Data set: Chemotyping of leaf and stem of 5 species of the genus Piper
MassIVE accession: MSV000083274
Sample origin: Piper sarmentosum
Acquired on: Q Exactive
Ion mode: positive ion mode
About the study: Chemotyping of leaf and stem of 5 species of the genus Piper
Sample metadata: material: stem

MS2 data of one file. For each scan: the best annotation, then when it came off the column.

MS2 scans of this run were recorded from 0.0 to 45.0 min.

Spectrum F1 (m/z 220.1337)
70.0659 / 13 <C4H8N+>
88.0763 / 56 <C4H10NO+>
105.0704 / 7 <C8H9+>
220.1335 / 100 <precursor>
-> Ion C13H18NO2+, likely [M+H]+ of C13H17NO2; structure open. Eluted at 11.1 min.
Chance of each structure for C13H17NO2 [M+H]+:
0.47 1-(3-hydroxypyrrolidin-1-yl)-3-phenylpropan-1-one, O=C(CCc1ccccc1)N1CCC(O)C1
0.53 other

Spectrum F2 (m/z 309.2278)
57.0343 / 7 <C3H5O+>
59.0500 / 100 <C3H7O+>
117.0915 / 35 <C6H13O2+>
175.1334 / 11 <C9H19O3+>
309.2271 / 5 <precursor>
-> The ion is C15H33O6+. Likely class: Organooxygen compounds. Eluted at 12.1 min.

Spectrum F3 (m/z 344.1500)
119.0495 / 4 <C8H7O+>
121.0651 / 11 <C8H9O+ (piece *CCc1ccc(O)cc1)>
147.0443 / 5 <C9H7O2+ coumaroyl acylium>
175.0393 / 28 <C10H7O3+>
207.0655 / 100 <C11H11O4+ (piece *C(=O)C=Cc1cc(OC)c(O)c(OC)c1)>
344.1497 / 19 <precursor>
-> [M+H]+, C19H21NO5, COc1cc(C=CC(=O)NCCc2ccc(O)cc2)cc(OC)c1O, N-trans-Sinapoyltyramine [level 2] Isomers are not excluded. Belongs to Cinnamic acids and derivatives. Eluted at 12.7 min.

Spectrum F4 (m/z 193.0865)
57.0342 / 3
59.0500 / 46 <C3H7O+>
87.0446 / 2
105.0704 / 27 <C8H9+>
107.9603 / 27
115.0544 / 3
117.0915 / 4
129.0205 / 4
133.0650 / 43 <C9H9O+>
141.9793 / 4
143.0605 / 3
151.9497 / 9
161.0599 / 100 <C10H9O2+>
169.9603 / 9
169.9745 / 12
193.0862 / 12 <precursor>
-> The ion is C11H13O3+. Likely class: Phenols. Eluted at 11.5 min.

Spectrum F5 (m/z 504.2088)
69.0343 / 3
73.0292 / 3
81.0342 / 3
85.0290 / 51 <C4H5O2+>
97.0290 / 21 <C5H5O2+>
99.0446 / 9 <C5H7O2+>
103.0395 / 65 <C4H7O3+>
109.0289 / 15 <C6H5O2+>
127.0393 / 100 <C6H7O3+>
145.0497 / 85 <C6H9O4+>
153.0547 / 3
163.0603 / 44 <C6H11O5+>
169.0496 / 5 <C8H9O4+>
181.0861 / 11 <C10H13O3+>
187.0604 / 7 <C8H11O5+>
203.1798 / 12 <C15H23+>
205.0704 / 3
205.0866 / 3
223.0966 / 3
229.0698 / 3
247.0808 / 15 <C10H15O7+>
247.0991 / 8
253.0694 / 2
271.0778 / 13
289.0923 / 8 <C12H17O8+>
289.1063 / 8
307.0995 / 8
433.1494 / 3
-> Ion C22H34NO12+, likely [M+NH4]+ of C22H30O12; structure open. Likely class: Saccharolipids. Eluted at 12.9 min.

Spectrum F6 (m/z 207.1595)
55.0550 / 7 <C4H7+>
57.0707 / 12 <C4H9+ (piece *CCCC)>
59.0500 / 7 <C3H7O+>
73.0655 / 23 <C4H9O+ (piece *OCCCC)>
83.0861 / 6 <C6H11+>
87.0446 / 3
89.0603 / 100 <C4H9O2+ (piece *CCOCCO)>
101.0967 / 21 <C6H13O+ (piece *CCOCCCC)>
107.0709 / 4
133.0862 / 16 <C6H13O3+ (piece *CCOCCOCCO)>
145.1226 / 5 <C8H17O2+ (piece *CCOCCOCCCC)>
151.0967 / 11 <C6H15O4+ (piece *OCCOCCOCCO)>
-> Best structure, with high confidence: Triethylene glycol monobutyl ether, CCCCOCCOCCOCCO (C10H22O4, [M+H]+). Likely class: Organooxygen compounds. Eluted at 11.0 min.
Chance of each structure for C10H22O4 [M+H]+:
0.95 Triethylene glycol monobutyl ether, CCCCOCCOCCOCCO
0.05 other

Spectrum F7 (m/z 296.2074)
57.0344 / 5 <C3H5O+>
59.0500 / 83 <C3H7O+>
87.0447 / 100 <C4H7O2+>
101.0602 / 9 <C5H9O2+>
117.0915 / 39 <C6H13O2+>
163.0964 / 4
175.1331 / 9 <C9H19O3+>
203.1280 / 5 <C10H19O4+>
251.1857 / 15 <C12H27O5+>
255.0995 / 3
279.1806 / 28 <C13H27O6+>
-> Ion C13H30NO6+, likely [M+NH4]+ of C13H26O6; structure open. Eluted at 12.4 min.
Chance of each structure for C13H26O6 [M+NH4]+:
0.09 CC(O)COC(C)COC(C)COC(C)COC=O (in silico)
0.03 O=COCCCOCCCOCCCOCCCO (in silico)
0.03 CC(COC(C)COC(C)COC(C)CO)OC=O (in silico)
0.85 other

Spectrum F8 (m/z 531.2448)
59.0500 / 4
69.0342 / 2
85.0291 / 57 <C4H5O2+>
97.0290 / 11 <C5H5O2+>
99.0446 / 5 <C5H7O2+>
101.0601 / 2
103.0395 / 69 <C4H7O3+>
107.0860 / 11 <C8H11+>
109.0291 / 6 <C6H5O2+>
123.0809 / 2
127.0393 / 90 <C6H7O3+>
137.0963 / 48 <C9H13O+>
145.0497 / 88 <C6H9O4+>
147.1173 / 2
149.0964 / 2
163.0603 / 100 <C6H11O5+>
187.0605 / 7 <C8H11O5+>
189.1281 / 4 <C13H17O+>
205.0712 / 5 <C8H13O6+>
207.1383 / 11 <C13H19O2+>
253.0710 / 2
271.0812 / 17 <C12H15O7+>
289.0921 / 14 <C12H17O8+>
307.1026 / 51 <C12H19O9+>
-> Ion C25H39O12+, likely [M+H]+ of C25H38O12; structure open. Eluted at 11.3 min.

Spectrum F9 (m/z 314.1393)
91.0548 / 2
119.0495 / 5 <C8H7O+>
121.0652 / 57 <C8H9O+>
136.0523 / 2
136.0760 / 7 <C8H10NO+>
146.0603 / 2
151.0756 / 50 <C9H11O2+>
164.0709 / 100 <C9H10NO2+>
-> The ion is C18H20NO4+. Eluted at 12.1 min.

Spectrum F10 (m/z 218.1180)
72.0815 / 55 <C4H10N+>
147.0442 / 76 <C9H7O2+>
153.9371 / 2
176.9729 / 2
183.1025 / 4
201.1121 / 3
218.1180 / 100 <precursor>
-> Ion C13H16NO2+, likely [M+H]+ of C13H15NO2; structure open. Likely class: Cinnamic acids and derivatives. Eluted at 12.1 min.
Chance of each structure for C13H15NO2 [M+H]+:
0.12 3-(4-hydroxyphenyl)-1-pyrrolidin-1-ylprop-2-en-1-one, O=C(C=Cc1ccc(O)cc1)N1CCCC1
0.88 other

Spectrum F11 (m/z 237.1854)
59.0499 / 19 <C3H7O+>
69.0707 / 5 <C5H9+>
81.0706 / 5 <C6H9+>
83.0862 / 6 <C6H11+>
90.9772 / 3
95.0861 / 4
103.0759 / 6 <C5H11O2+>
105.0704 / 15 <C8H9+>
109.1017 / 5 <C8H13+>
119.0859 / 37 <C9H11+>
131.0858 / 3
145.1013 / 32
154.9674 / 3
159.1172 / 11 <C12H15+>
161.1326 / 100 <C12H17+>
172.9422 / 3
172.9779 / 18
179.1435 / 3
201.1641 / 37 <C15H21+>
219.1745 / 65 <C15H23O+>
237.1856 / 5 <precursor>
-> Ion C15H25O2+, likely [M+H]+ of C15H24O2; structure open. Eluted at 11.0 min.

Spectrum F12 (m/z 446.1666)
69.0342 / 8 <C4H5O+>
73.0292 / 4
81.0341 / 7 <C5H5O+>
85.0291 / 57 <C4H5O2+>
87.0083 / 9 <C3H3O3+>
97.0290 / 22 <C5H5O2+>
99.0446 / 10 <C5H7O2+>
105.0187 / 30 <C3H5O4+>
108.0449 / 6
109.0289 / 23 <C6H5O2+>
121.0650 / 3
126.0554 / 4
127.0393 / 70 <C6H7O3+>
129.0187 / 3
145.0497 / 42 <C6H9O4+>
147.0290 / 4
149.0600 / 7 <C9H9O2+>
153.0548 / 4
159.0290 / 23 <C6H7O5+>
181.0861 / 100 <C10H13O3+>
189.0398 / 4
205.0862 / 9 <C12H13O3+>
213.0399 / 4
230.0661 / 3
231.0502 / 20 <C9H11O7+>
247.0965 / 4 <C14H15O4+>
248.0765 / 6 <C9H14NO7+>
249.0607 / 3
266.0876 / 3
289.1078 / 4
446.1658 / 5 <precursor>
-> Ion C19H28NO11+, likely [M+NH4]+ of C19H24O11; structure open. Likely class: Organooxygen compounds. Eluted at 12.5 min.
Chance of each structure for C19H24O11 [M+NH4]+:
0.11 C=CCc1cc(OC)c(O)c(OC2OC(COC(=O)CC(=O)O)C(O)C(O)C2O)c1 (in silico)
0.89 other

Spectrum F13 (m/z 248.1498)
85.0655 / 23 <C5H9O+>
93.0706 / 22 <C7H9+>
99.0450 / 2
107.9750 / 2
111.0809 / 100 <C7H11O+>
113.0597 / 2
113.9877 / 3
115.0549 / 3
128.9508 / 3
171.1019 / 59 <C9H15O3+>
231.1019 / 3
-> Ion C11H22NO5+, likely [M+NH4]+ of C11H18O5; structure open. Likely class: Carboxylic acids and derivatives. Eluted at 11.4 min.
Chance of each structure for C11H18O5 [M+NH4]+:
0.06 [(2S,3R,6S)-3-acetyloxy-6-methyloxan-2-yl]methyl acetate, CC(=O)OCC1OC(C)CCC1OC(C)=O
0.03 CC(=O)OC1CC(C)OC(C)C1OC(C)=O (in silico)
0.03 [(2S,4R)-4-acetyloxy-6-methyloxan-2-yl]methyl acetate, CC(=O)OCC1CC(OC(C)=O)CC(C)O1
0.88 other

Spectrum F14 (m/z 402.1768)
69.0343 / 10 <C4H5O+>
73.0292 / 2
81.0342 / 6 <C5H5O+>
85.0291 / 66 <C4H5O2+>
87.0083 / 17 <C3H3O3+>
97.0290 / 20 <C5H5O2+>
99.0447 / 9 <C5H7O2+>
105.0188 / 100 <C3H5O4+>
108.0449 / 3
109.0289 / 21 <C6H5O2+>
127.0393 / 85 <C6H7O3+>
145.0498 / 38 <C6H9O4+>
147.0291 / 3
159.0290 / 13 <C6H7O5+>
189.0397 / 4 <C7H9O6+>
213.0396 / 6 <C9H9O6+>
231.0502 / 41 <C9H11O7+>
245.1180 / 3
248.0770 / 3
249.0607 / 18 <C9H13O8+>
349.1288 / 4
367.1393 / 3
402.1769 / 13 <precursor>
-> Ion C18H28NO9+, likely [M+NH4]+ of C18H24O9; structure open. Eluted at 12.8 min.
Chance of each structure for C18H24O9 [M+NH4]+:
0.18 O=C(O)CC(=O)OCC1OC(OCCCc2ccccc2)C(O)C(O)C1O (in silico)
0.82 other

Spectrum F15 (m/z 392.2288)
57.0707 / 4
71.0863 / 4
79.0547 / 4
85.0291 / 11 <C4H5O2+>
93.0704 / 4
97.0290 / 2
125.0601 / 10 <C7H9O2+>
127.0394 / 2 <C6H7O3+>
133.1014 / 6 <C10H13+>
135.1171 / 58 <C10H15+>
139.0754 / 9 <C8H11O2+>
145.0502 / 4 <C6H9O4+>
149.0236 / 17
149.1328 / 5 <C11H17+>
150.0270 / 7
159.1172 / 2
167.0339 / 5
177.1278 / 14 <C12H17O+>
180.0866 / 2 <C6H14NO5+>
195.1383 / 100 <C12H19O2+>
213.1490 / 2 <C12H21O3+>
-> 2-[2-[(Z)-pent-2-enyl]-3-[3,4,5-trihydroxy-6-(hydroxymethyl)oxan-2-yl]oxycyclopentyl]acetic acid, C18H30O8, [M+NH4]+, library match (level 2). SMILES CCC=CCC1C(CC(=O)O)CCC1OC1OC(CO)C(O)C(O)C1O Isomers are not excluded. Eluted at 12.2 min.

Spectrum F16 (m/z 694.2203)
69.0342 / 10 <C4H5O+>
73.0292 / 3
81.0342 / 10 <C5H5O+>
85.0291 / 67 <C4H5O2+>
87.0082 / 12 <C3H3O3+>
97.0290 / 25 <C5H5O2+>
99.0445 / 11 <C5H7O2+>
105.0188 / 43 <C3H5O4+>
108.0449 / 5
109.0288 / 48 <C6H5O2+>
127.0393 / 100 <C6H7O3+>
145.0497 / 35 <C6H9O4+>
147.0286 / 4 <C5H7O5+>
149.0598 / 4
153.0550 / 3
159.0290 / 19 <C6H7O5+>
169.0493 / 3
181.0861 / 57 <C10H13O3+>
187.0601 / 3
189.0394 / 8 <C7H9O6+>
205.0862 / 15 <C12H13O3+>
213.0398 / 20 <C9H9O6+>
231.0502 / 41 <C9H11O7+>
247.0969 / 9 <C14H15O4+>
248.0763 / 4
249.0606 / 12 <C9H13O8+>
271.0988 / 3
273.0612 / 19 <C11H13O8+>
289.1067 / 7 <C16H17O5+>
339.0715 / 5 <C15H15O9+>
357.0810 / 5
425.0726 / 3
443.0823 / 3
461.0940 / 5 <C18H21O14+>
479.1022 / 4
694.2194 / 4 <precursor>
-> Ion C28H40NO19+, likely [M+NH4]+ of C28H36O19; structure open. Eluted at 11.5 min.
